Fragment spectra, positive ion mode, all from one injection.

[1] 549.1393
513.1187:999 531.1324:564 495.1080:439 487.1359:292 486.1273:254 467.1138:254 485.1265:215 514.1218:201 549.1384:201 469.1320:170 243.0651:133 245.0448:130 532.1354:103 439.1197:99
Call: Ion C29H25O11+, likely [M+H]+ of C29H24O11; structure open. Eluted at 304 s.
Assigned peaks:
243.0651 = C14H11O4+
245.0448 = C13H9O5+
467.1138 = C28H19O7+
495.1080 = C29H19O8+
513.1187 = C29H21O9+
549.1384 = C29H25O11+ (precursor)

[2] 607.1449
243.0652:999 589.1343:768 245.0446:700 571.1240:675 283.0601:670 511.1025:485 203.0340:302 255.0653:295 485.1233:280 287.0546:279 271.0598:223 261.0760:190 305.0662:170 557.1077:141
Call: Ion formula C31H27O13+; adduct and structure open. Eluted at 376 s.
Assigned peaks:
203.0340 = C11H7O4+
243.0652 = C14H11O4+
245.0446 = C13H9O5+
255.0653 = C15H11O4+
261.0760 = C14H13O5+
271.0598 = C15H11O5+
283.0601 = C16H11O5+
287.0546 = C15H11O6+
305.0662 = C15H13O7+
485.1233 = C28H21O8+
511.1025 = C29H19O9+
557.1077 = C30H21O11+
571.1240 = C31H23O11+
589.1343 = C31H25O12+

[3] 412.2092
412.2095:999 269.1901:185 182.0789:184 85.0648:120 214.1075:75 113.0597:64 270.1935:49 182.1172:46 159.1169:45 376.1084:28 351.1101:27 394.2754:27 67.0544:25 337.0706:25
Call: Ion C22H31NNaO5+, likely [M+Na]+ of C22H31NO5; structure open. Eluted at 332 s.
Assigned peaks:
67.0544 = C5H7+
85.0648 = C5H9O+
113.0597 = C6H9O2+
159.1169 = C12H15+
182.0789 = C7H13NNaO3+
182.1172 = C10H16NO2+
214.1075 = C10H16NO4+
269.1901 = C19H25O+
412.2095 = C22H31NNaO5+ (precursor)

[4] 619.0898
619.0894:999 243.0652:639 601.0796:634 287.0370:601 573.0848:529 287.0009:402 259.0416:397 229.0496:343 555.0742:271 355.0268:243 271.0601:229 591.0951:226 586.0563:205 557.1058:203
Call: Formula C20H24F2N2O16S ([M+H]+), rings plus double bonds: 9. No structure assigned. Eluted at 303 s.
Assigned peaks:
555.0742 = C19H21F2N2O13S+
557.1058 = C19H23F2N2O15+
573.0848 = C19H23F2N2O14S+
586.0563 = C19H20F2N2O15S+•
591.0951 = C19H25F2N2O15S+
601.0796 = C20H23F2N2O15S+
619.0894 = C20H25F2N2O16S+ (precursor)

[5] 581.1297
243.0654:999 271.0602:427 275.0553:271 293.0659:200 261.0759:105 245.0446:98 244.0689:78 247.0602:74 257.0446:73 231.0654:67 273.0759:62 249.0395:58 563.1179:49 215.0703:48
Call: Best ion formula, uncertain: C29H25O13+. Eluted at 293 s.
Assigned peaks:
215.0703 = C13H11O3+
231.0654 = C13H11O4+
243.0654 = C14H11O4+
245.0446 = C13H9O5+
247.0602 = C13H11O5+
249.0395 = C12H9O6+
257.0446 = C14H9O5+
261.0759 = C14H13O5+
271.0602 = C15H11O5+
273.0759 = C15H13O5+
275.0553 = C14H11O6+
293.0659 = C14H13O7+
563.1179 = C29H23O12+

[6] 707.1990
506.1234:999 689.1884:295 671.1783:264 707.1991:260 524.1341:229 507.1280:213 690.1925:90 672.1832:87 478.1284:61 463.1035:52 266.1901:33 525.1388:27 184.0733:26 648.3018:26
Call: Best formula C31H37BrF2N6O6 as [M+H]+; not identified further. Eluted at 360 s.
Assigned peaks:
671.1783 = C31H34BrF2N6O4+
689.1884 = C31H36BrF2N6O5+
707.1991 = C31H38BrF2N6O6+ (precursor)

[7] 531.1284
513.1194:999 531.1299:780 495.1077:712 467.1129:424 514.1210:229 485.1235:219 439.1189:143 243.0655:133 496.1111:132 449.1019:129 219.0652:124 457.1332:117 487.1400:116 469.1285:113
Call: Ion formula C29H23O10+; adduct and structure open. Eluted at 330 s.
Assigned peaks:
219.0652 = C12H11O4+
243.0655 = C14H11O4+
439.1189 = C27H19O6+
449.1019 = C28H17O6+
467.1129 = C28H19O7+
469.1285 = C28H21O7+
485.1235 = C28H21O8+
487.1400 = C28H23O8+
495.1077 = C29H19O8+
513.1194 = C29H21O9+
531.1299 = C29H23O10+ (precursor)

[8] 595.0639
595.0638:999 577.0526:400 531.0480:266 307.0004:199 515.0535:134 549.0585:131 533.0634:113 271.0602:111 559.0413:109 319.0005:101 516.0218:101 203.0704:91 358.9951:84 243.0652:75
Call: Ion C29H20ClO12+, likely [M+H]+ of C29H19ClO12; structure open. Eluted at 358 s.
Assigned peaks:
203.0704 = C12H11O3+
243.0652 = C14H11O4+
271.0602 = C15H11O5+
307.0004 = C14H8ClO6+
319.0005 = C15H8ClO6+
358.9951 = C17H8ClO7+
515.0535 = C28H16ClO8+
531.0480 = C28H16ClO9+
533.0634 = C28H18ClO9+
549.0585 = C28H18ClO10+
559.0413 = C29H16ClO10+
577.0526 = C29H18ClO11+
595.0638 = C29H20ClO12+ (precursor)

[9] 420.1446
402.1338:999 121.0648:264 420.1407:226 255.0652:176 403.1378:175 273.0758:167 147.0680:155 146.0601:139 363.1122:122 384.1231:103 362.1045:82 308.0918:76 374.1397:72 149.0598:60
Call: Ion C24H22NO6+, likely [M+H]+ of C24H21NO6; structure open. Eluted at 316 s.
Assigned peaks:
121.0648 = C8H9O+
146.0601 = C9H8NO+
147.0680 = C9H9NO+•
149.0598 = C9H9O2+
255.0652 = C15H11O4+
273.0758 = C15H13O5+
308.0918 = C18H14NO4+
374.1397 = C23H20NO4+
384.1231 = C24H18NO4+
402.1338 = C24H20NO5+
420.1407 = C24H22NO6+ (precursor)

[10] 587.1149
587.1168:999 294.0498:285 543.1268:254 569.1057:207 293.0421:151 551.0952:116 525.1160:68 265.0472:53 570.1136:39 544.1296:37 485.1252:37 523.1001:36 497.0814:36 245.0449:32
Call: Ion C29H24NaO12+, likely [M+Na]+ of C29H24O12; structure open. Eluted at 306 s.
Assigned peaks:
245.0449 = C13H9O5+
265.0472 = C14H10NaO4+
293.0421 = C15H10NaO5+
294.0498 = C15H11NaO5+•
523.1001 = C28H20NaO9+
525.1160 = C28H22NaO9+
543.1268 = C28H24NaO10+
569.1057 = C29H22NaO11+
570.1136 = C29H23NaO11+•
587.1168 = C29H24NaO12+ (precursor)

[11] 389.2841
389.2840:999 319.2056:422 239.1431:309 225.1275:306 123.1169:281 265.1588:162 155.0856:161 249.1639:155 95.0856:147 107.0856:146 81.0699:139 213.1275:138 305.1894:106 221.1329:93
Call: Best ion formula, uncertain: C28H37O+. Eluted at 373 s.
Assigned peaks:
81.0699 = C6H9+
95.0856 = C7H11+
107.0856 = C8H11+
123.1169 = C9H15+
155.0856 = C12H11+
213.1275 = C15H17O+
221.1329 = C17H17+
225.1275 = C16H17O+
239.1431 = C17H19O+
249.1639 = C19H21+
265.1588 = C19H21O+
305.1894 = C22H25O+
319.2056 = C23H27O+
389.2840 = C28H37O+ (precursor)

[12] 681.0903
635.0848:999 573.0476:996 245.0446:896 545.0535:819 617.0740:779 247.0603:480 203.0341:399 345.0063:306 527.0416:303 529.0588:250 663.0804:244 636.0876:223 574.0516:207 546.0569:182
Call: Best formula C23H15F3N10O12 as [M+H]+; not identified further. Eluted at 315 s.
Assigned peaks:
617.0740 = C22H12F3N10O9+
635.0848 = C22H14F3N10O10+
663.0804 = C23H14F3N10O11+

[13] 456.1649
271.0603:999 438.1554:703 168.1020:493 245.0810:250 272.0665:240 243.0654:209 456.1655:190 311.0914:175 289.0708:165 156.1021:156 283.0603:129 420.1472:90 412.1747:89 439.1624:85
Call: Best ion formula, uncertain: C24H26NO8+. Eluted at 290 s.
Assigned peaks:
156.1021 = C8H14NO2+
168.1020 = C9H14NO2+
243.0654 = C14H11O4+
245.0810 = C14H13O4+
271.0603 = C15H11O5+
283.0603 = C16H11O5+
289.0708 = C15H13O6+
311.0914 = C18H15O5+
412.1747 = C23H26NO6+
438.1554 = C24H24NO7+
456.1655 = C24H26NO8+ (precursor)

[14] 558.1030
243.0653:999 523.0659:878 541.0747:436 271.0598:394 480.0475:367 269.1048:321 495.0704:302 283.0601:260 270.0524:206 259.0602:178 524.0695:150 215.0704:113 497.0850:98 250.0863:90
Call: Ion C29H20NO11+, likely [M+NH4]+ of C29H16O11; structure open. Eluted at 366 s.
Assigned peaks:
215.0704 = C13H11O3+
243.0653 = C14H11O4+
250.0863 = C16H12NO2+
259.0602 = C14H11O5+
270.0524 = C15H10O5+•
271.0598 = C15H11O5+
283.0601 = C16H11O5+
495.0704 = C28H15O9+
523.0659 = C29H15O10+

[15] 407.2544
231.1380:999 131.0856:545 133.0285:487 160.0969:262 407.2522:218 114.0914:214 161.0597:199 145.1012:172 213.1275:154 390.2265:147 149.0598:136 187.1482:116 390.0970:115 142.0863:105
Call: Ion formula C22H35N2O5+; adduct and structure open. Eluted at 333 s.
Assigned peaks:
114.0914 = C6H12NO+
131.0856 = C10H11+
133.0285 = C8H5O2+
142.0863 = C7H12NO2+
145.1012 = C11H13+
149.0598 = C9H9O2+
160.0969 = C7H14NO3+
161.0597 = C10H9O2+
187.1482 = C14H19+
213.1275 = C15H17O+
231.1380 = C15H19O2+
390.2265 = C22H32NO5+
407.2522 = C22H35N2O5+ (precursor)

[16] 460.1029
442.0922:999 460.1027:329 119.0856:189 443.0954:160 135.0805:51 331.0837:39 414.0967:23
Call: Best ion formula, uncertain: C25H18NO8+. Eluted at 360 s.
Assigned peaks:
442.0922 = C25H16NO7+
460.1027 = C25H18NO8+ (precursor)

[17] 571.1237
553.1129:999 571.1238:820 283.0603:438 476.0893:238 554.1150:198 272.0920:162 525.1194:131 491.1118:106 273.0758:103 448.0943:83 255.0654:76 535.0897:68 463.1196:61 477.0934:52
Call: Ion C31H23O11+, likely [M+H]+ of C31H22O11; structure open. Eluted at 292 s.
Assigned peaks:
255.0654 = C15H11O4+
273.0758 = C15H13O5+
283.0603 = C16H11O5+
476.0893 = C29H16O7+•
491.1118 = C30H19O7+
525.1194 = C30H21O9+
553.1129 = C31H21O10+
571.1238 = C31H23O11+ (precursor)

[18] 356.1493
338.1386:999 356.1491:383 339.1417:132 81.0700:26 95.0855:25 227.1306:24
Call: Ion C20H22NO5+, likely [M+H]+ of C20H21NO5; structure open. Eluted at 367 s.
Ranked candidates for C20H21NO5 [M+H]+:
10% COc1ccc(C(O)c2nccc3cc(OC)c(OC)cc23)cc1OC
9% C=CCN1CCC23c4c5ccc(OC)c4OC2C(=O)C=CC3(O)C1C5O
4% O=C1c2ccc(O)c3c2C24CCN(CC5CC5)C1C2(O)CCC(=O)C4O3
77% not listed
Assigned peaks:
338.1386 = C20H20NO4+
356.1491 = C20H22NO5+ (precursor)

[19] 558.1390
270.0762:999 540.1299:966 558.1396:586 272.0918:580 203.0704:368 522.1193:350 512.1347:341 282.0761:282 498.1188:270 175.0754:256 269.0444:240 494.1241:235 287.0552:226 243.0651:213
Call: Ion formula C30H24NO10+; adduct and structure open. Eluted at 347 s.
Assigned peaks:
175.0754 = C11H11O2+
203.0704 = C12H11O3+
243.0651 = C14H11O4+
269.0444 = C15H9O5+
270.0762 = C15H12NO4+
272.0918 = C15H14NO4+
282.0761 = C16H12NO4+
287.0552 = C15H11O6+
494.1241 = C29H20NO7+
498.1188 = C28H20NO8+
512.1347 = C29H22NO8+
522.1193 = C30H20NO8+
540.1299 = C30H22NO9+
558.1396 = C30H24NO10+ (precursor)

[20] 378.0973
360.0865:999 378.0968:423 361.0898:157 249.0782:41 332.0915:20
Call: Formula only (level 4): C21H15NO6, [M+H]+. Eluted at 314 s.
Assigned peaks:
360.0865 = C21H14NO5+
378.0968 = C21H16NO6+ (precursor)

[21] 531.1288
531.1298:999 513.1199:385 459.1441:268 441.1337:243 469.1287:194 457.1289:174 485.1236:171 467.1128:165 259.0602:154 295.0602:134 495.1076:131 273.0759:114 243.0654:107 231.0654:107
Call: Ion formula C29H23O10+; adduct and structure open. Eluted at 288 s.
Assigned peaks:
231.0654 = C13H11O4+
243.0654 = C14H11O4+
259.0602 = C14H11O5+
273.0759 = C15H13O5+
295.0602 = C17H11O5+
441.1337 = C27H21O6+
457.1289 = C27H21O7+
459.1441 = C27H23O7+
467.1128 = C28H19O7+
469.1287 = C28H21O7+
485.1236 = C28H21O8+
495.1076 = C29H19O8+
513.1199 = C29H21O9+
531.1298 = C29H23O10+ (precursor)

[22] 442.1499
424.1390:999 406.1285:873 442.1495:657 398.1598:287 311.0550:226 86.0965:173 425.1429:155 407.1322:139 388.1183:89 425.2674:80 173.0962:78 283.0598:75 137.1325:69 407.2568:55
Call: Ion C23H24NO8+, likely [M+H]+ of C23H23NO8; structure open. Eluted at 324 s.
Assigned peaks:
86.0965 = C5H12N+
137.1325 = C10H17+
173.0962 = C12H13O+
283.0598 = C16H11O5+
311.0550 = C17H11O6+
388.1183 = C23H18NO5+
398.1598 = C22H24NO6+
406.1285 = C23H20NO6+
424.1390 = C23H22NO7+
442.1495 = C23H24NO8+ (precursor)

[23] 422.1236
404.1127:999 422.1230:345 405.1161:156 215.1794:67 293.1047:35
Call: Formula C23H19NO7 ([M+H]+), rings plus double bonds: 15. No structure assigned. Eluted at 369 s.
Assigned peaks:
404.1127 = C23H18NO6+
422.1230 = C23H20NO7+ (precursor)

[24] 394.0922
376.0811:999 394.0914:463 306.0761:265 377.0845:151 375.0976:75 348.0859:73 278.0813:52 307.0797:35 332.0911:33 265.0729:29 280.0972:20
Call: C21H16NO7+ fits the precursor and fragments; [M+H]+ of C21H15NO7. Structure not assigned. Eluted at 311 s.
Assigned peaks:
278.0813 = C17H12NO3+
306.0761 = C18H12NO4+
348.0859 = C20H14NO5+
376.0811 = C21H14NO6+
394.0914 = C21H16NO7+ (precursor)

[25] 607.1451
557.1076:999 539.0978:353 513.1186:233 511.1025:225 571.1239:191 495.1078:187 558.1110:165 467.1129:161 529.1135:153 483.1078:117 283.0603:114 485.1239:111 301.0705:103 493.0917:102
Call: Ion C31H27O13+, likely [M+H]+ of C31H26O13; structure open. Eluted at 321 s.
Assigned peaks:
283.0603 = C16H11O5+
301.0705 = C16H13O6+
467.1129 = C28H19O7+
483.1078 = C28H19O8+
485.1239 = C28H21O8+
493.0917 = C29H17O8+
495.1078 = C29H19O8+
511.1025 = C29H19O9+
513.1186 = C29H21O9+
529.1135 = C29H21O10+
539.0978 = C30H19O10+
557.1076 = C30H21O11+
571.1239 = C31H23O11+

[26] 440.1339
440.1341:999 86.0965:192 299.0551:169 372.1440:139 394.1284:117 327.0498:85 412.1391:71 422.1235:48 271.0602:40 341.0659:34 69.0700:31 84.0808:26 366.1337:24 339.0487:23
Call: Ion formula C23H22NO8+; adduct and structure open. Eluted at 336 s.
Assigned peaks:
69.0700 = C5H9+
84.0808 = C5H10N+
86.0965 = C5H12N+
271.0602 = C15H11O5+
299.0551 = C16H11O6+
327.0498 = C17H11O7+
341.0659 = C18H13O7+
366.1337 = C21H20NO5+
394.1284 = C22H20NO6+
412.1391 = C22H22NO7+
422.1235 = C23H20NO7+
440.1341 = C23H22NO8+ (precursor)

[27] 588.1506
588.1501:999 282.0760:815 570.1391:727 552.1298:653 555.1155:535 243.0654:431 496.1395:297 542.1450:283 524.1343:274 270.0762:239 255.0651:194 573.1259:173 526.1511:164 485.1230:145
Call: Ion C31H26NO11+, likely [M+H]+ of C31H25NO11; structure open. Eluted at 352 s.
Assigned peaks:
243.0654 = C14H11O4+
255.0651 = C15H11O4+
270.0762 = C15H12NO4+
282.0760 = C16H12NO4+
485.1230 = C28H21O8+
496.1395 = C29H22NO7+
524.1343 = C30H22NO8+
526.1511 = C30H24NO8+
542.1450 = C30H24NO9+
552.1298 = C31H22NO9+
555.1155 = C30H21NO10+•
570.1391 = C31H24NO10+
573.1259 = C30H23NO11+•
588.1501 = C31H26NO11+ (precursor)

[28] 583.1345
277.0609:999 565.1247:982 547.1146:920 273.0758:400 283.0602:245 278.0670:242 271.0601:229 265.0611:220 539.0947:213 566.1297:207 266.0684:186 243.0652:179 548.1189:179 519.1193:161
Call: Formula only (level 4): C21H20F2N8O10, [M+H]+. Eluted at 328 s.
Assigned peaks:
519.1193 = C20H17F2N8O7+
547.1146 = C21H17F2N8O8+
565.1247 = C21H19F2N8O9+

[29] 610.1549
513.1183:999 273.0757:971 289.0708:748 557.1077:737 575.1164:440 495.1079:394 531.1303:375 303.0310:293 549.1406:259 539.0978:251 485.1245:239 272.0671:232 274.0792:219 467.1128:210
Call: Ion formula C30H28NO13+; adduct and structure open. This ion alone may not settle the call. Eluted at 304 s.
Assigned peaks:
272.0671 = C15H12O5+•
273.0757 = C15H13O5+
289.0708 = C15H13O6+
467.1128 = C28H19O7+
485.1245 = C28H21O8+
495.1079 = C29H19O8+
513.1183 = C29H21O9+
531.1303 = C29H23O10+
539.0978 = C30H19O10+
549.1406 = C29H25O11+
557.1077 = C30H21O11+

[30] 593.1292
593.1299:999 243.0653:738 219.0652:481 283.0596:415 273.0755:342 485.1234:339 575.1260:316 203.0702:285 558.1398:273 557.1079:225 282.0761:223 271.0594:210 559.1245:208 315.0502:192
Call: Ion C30H25O13+, likely [M+H]+ of C30H24O13; structure open. Eluted at 348 s.
Assigned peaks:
203.0702 = C12H11O3+
219.0652 = C12H11O4+
243.0653 = C14H11O4+
271.0594 = C15H11O5+
273.0755 = C15H13O5+
283.0596 = C16H11O5+
315.0502 = C16H11O7+
485.1234 = C28H21O8+
557.1079 = C30H21O11+
593.1299 = C30H25O13+ (precursor)

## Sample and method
Source: Alternaria
MS platform: Q Exactive
Study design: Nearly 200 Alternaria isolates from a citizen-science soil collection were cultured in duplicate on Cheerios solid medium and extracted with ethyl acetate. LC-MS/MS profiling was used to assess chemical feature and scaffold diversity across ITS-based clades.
Extract: ethyl acetate
Time: 3 weeks
Material: fungal culture extract
Method: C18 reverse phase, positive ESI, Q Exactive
Project: Chemical and Genetic Fungal Diversity
Accession: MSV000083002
